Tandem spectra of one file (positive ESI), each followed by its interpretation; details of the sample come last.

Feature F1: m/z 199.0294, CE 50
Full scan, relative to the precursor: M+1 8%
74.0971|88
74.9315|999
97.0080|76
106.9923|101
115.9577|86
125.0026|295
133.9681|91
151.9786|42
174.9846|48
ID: Unassigned. tR 353 s.

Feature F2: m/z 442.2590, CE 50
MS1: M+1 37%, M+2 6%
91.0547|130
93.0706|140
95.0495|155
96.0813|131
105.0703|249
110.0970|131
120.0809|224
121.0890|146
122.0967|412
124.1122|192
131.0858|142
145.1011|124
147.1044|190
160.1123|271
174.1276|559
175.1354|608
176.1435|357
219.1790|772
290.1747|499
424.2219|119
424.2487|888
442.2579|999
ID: The ion is C26H36NO5+. (p = 0.97). tR 357 s.
Assigned peaks: 442.2579 C26H36NO5+ precursor; 424.2487 C26H34NO4+ (loss of H2O); 176.1435 C12H18N+; 175.1354 C12H17N+•; 174.1276 C12H16N+; 160.1123 C11H14N+; 147.1044 C10H13N+•; 145.1011 C11H13+; 131.0858 C10H11+; 124.1122 C8H14N+; 122.0967 C8H12N+; 121.0890 C8H11N+•; 120.0809 C8H10N+; 110.0970 C7H12N+; 105.0703 C8H9+; 96.0813 C6H10N+; 95.0495 C6H7O+; 93.0706 C7H9+; 91.0547 C7H7+

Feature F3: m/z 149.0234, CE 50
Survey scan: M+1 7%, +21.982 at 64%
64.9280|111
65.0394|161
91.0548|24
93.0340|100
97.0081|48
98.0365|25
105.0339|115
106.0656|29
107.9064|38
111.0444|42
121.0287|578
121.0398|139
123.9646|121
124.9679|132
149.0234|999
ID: The ion is C8H5O3+. (p = 0.99). tR 367 s.
Assigned peaks: 149.0234 C8H5O3+ precursor; 121.0287 C7H5O2+ (loss of CO); 105.0339 C7H5O+ (loss of CO2); 93.0340 C6H5O+ (loss of C2O2); 65.0394 C5H5+ (loss of C3O3)

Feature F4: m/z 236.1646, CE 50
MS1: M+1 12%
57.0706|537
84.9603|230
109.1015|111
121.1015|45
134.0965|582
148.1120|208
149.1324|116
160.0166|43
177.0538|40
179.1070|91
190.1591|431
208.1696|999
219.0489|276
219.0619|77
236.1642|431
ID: C14H22NO2+; most likely C14H21NO2 as [M+H]+. No structure assigned. (p = 0.94). tR 373 s.
Assigned peaks: 236.1642 C14H22NO2+ precursor; 208.1696 C13H22NO+ (loss of CO); 190.1591 C13H20N+ (loss of CH2O2); 179.1070 C11H15O2+ (loss of C3H7N); 149.1324 C11H17+ (loss of C3H5NO2); 148.1120 C10H14N+ (loss of C4H8O2); 134.0965 C9H12N+; 121.1015 C9H13+; 109.1015 C8H13+; 57.0706 C4H9+

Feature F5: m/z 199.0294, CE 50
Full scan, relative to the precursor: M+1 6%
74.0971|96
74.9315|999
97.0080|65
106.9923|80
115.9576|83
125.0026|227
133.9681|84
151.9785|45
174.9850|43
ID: Unknown. tR 374 s.

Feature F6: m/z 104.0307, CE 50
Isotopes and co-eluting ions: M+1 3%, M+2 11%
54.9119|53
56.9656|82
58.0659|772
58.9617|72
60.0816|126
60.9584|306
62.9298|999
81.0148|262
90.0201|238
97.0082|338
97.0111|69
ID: No annotation. tR 424 s.

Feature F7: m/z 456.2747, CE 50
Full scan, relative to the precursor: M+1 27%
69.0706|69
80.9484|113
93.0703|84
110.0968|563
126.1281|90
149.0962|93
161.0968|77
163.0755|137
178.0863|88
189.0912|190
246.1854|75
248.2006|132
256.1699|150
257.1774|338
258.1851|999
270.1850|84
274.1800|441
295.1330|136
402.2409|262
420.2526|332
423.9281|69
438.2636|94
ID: The ion is C27H38NO5+. (p = 0.93). tR 426 s.
Assigned peaks: 402.2409 C24H34O5+•; 295.1330 C19H19O3+; 258.1851 C17H24NO+; 257.1774 C17H23NO+•; 256.1699 C17H22NO+; 246.1854 C16H24NO+; 189.0912 C12H13O2+; 178.0863 C10H12NO2+; 163.0755 C10H11O2+; 161.0968 C11H13O+; 149.0962 C10H13O+; 126.1281 C8H16N+; 110.0968 C7H12N+; 93.0703 C7H9+; 69.0706 C5H9+

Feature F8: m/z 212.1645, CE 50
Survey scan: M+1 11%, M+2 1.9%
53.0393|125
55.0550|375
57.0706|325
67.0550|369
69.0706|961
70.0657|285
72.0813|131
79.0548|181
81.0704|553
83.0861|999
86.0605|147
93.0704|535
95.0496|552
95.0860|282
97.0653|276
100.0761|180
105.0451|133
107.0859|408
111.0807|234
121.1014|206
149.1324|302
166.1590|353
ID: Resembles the [M+H-H2O]+ spectrum of Dodecanedioic acid (O=C(O)CCCCCCCCCCC(=O)O, m/z 213.1485); the precursor differs by +HN -O. Ion formula C12H22NO2+. The scaffold is a hypothesis. tR 434 s.
Assigned peaks: 166.1590 C11H20N+ (loss of CH2O2); 149.1324 C11H17+ (loss of CH5NO2); 121.1014 C9H13+ (loss of C3H9NO2); 111.0807 C7H11O+; 107.0859 C8H11+; 97.0653 C6H9O+; 95.0860 C7H11+; 93.0704 C7H9+; 83.0861 C6H11+; 81.0704 C6H9+; 79.0548 C6H7+; 70.0657 C4H8N+; 69.0706 C5H9+; 67.0550 C5H7+; 57.0706 C4H9+; 55.0550 C4H7+

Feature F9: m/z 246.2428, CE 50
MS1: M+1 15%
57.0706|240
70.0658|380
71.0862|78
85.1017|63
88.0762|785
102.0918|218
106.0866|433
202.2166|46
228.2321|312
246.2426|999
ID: The ion is C14H32NO2+. (p = 1.00). tR 454 s.
Assigned peaks: 246.2426 C14H32NO2+ precursor; 228.2321 C14H30NO+ (loss of H2O); 202.2166 C12H28NO+ (loss of C2H4O); 85.1017 C6H13+; 71.0862 C5H11+; 57.0706 C4H9+

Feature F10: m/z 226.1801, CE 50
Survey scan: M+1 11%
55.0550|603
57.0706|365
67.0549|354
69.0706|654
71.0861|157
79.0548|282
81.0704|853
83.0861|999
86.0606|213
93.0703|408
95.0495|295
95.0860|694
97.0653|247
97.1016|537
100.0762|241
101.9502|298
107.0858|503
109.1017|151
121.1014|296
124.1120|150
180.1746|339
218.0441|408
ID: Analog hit: FA 13:1;O2 | [M+H-H2O]+ | delta -0.9840 | +HN -O. Ion formula C13H24NO2+. Probably O replaced by NH (such as acid to amide); the site is not known. The formula is firmer than the structure. tR 476 s.
Assigned peaks: 180.1746 C12H22N+ (loss of CH2O2); 124.1120 C8H14N+; 121.1014 C9H13+; 109.1017 C8H13+; 107.0858 C8H11+; 100.0762 C5H10NO+; 97.1016 C7H13+; 97.0653 C6H9O+; 95.0860 C7H11+; 93.0703 C7H9+; 83.0861 C6H11+; 81.0704 C6H9+; 79.0548 C6H7+; 71.0861 C5H11+; 69.0706 C5H9+; 67.0549 C5H7+; 57.0706 C4H9+; 55.0550 C4H7+

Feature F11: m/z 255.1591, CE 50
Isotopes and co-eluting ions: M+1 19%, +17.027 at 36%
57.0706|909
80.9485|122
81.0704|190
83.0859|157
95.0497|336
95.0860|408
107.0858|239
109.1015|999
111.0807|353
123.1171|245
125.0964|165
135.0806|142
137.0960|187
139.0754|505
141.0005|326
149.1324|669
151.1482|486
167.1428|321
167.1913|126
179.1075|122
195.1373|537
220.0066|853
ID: The ion is C14H23O4+. (p = 1.00). tR 481 s.
Assigned peaks: 179.1075 C11H15O2+ (loss of C3H8O2); 167.1428 C11H19O+ (loss of C3H4O3); 151.1482 C11H19+; 149.1324 C11H17+; 139.0754 C8H11O2+; 137.0960 C9H13O+; 135.0806 C9H11O+; 125.0964 C8H13O+; 123.1171 C9H15+; 111.0807 C7H11O+; 109.1015 C8H13+; 107.0858 C8H11+; 95.0860 C7H11+; 95.0497 C6H7O+; 83.0859 C6H11+; 81.0704 C6H9+; 57.0706 C4H9+

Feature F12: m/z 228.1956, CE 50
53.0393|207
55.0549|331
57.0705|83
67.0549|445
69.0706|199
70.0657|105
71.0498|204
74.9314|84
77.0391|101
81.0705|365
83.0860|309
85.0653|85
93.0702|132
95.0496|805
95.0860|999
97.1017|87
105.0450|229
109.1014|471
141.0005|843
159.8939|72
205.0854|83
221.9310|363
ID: C13H26NO2+; most likely C13H22O2 as [M+NH4]+. No structure assigned. (p = 0.94). tR 503 s.
Assigned peaks: 109.1014 C8H13+; 97.1017 C7H13+; 95.0860 C7H11+; 95.0496 C6H7O+; 93.0702 C7H9+; 85.0653 C5H9O+; 83.0860 C6H11+; 81.0705 C6H9+; 77.0391 C6H5+; 71.0498 C4H7O+; 69.0706 C5H9+; 67.0549 C5H7+; 57.0705 C4H9+; 55.0549 C4H7+; 53.0393 C4H5+

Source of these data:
Instrument: Thermo Q Exactive HF hybrid Orbitrap
Run details: run type: pooled QC; material: Phytoplankton
Title: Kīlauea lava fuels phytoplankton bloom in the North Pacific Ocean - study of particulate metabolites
